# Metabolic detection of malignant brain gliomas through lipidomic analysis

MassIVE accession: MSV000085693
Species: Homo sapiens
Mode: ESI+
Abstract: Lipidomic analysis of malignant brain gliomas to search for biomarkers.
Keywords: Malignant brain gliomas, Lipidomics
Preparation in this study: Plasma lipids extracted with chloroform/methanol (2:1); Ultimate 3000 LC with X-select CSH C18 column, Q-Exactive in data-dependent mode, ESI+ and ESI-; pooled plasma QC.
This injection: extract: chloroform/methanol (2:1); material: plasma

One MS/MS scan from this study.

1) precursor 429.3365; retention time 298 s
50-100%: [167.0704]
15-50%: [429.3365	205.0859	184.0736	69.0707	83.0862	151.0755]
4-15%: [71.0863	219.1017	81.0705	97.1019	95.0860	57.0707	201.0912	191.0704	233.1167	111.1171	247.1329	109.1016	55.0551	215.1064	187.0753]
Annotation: Tentative composition C28H45O3+. Confidence 0.74.
Peak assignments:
429.3365: precursor
247.1329: C15H19O3+
233.1167: C14H17O3+
219.1017: C13H15O3+
215.1064: C14H15O2+
205.0859: C12H13O3+
201.0912: C13H13O2+
191.0704: C11H11O3+
187.0753: C12H11O2+
167.0704: C9H11O3+
151.0755: C9H11O2+
111.1171: C8H15+
109.1016: C8H13+
97.1019: C7H13+
95.0860: C7H11+
83.0862: C6H11+
81.0705: C6H9+
71.0863: C5H11+
69.0707: C5H9+
57.0707: C4H9+
55.0551: C4H7+
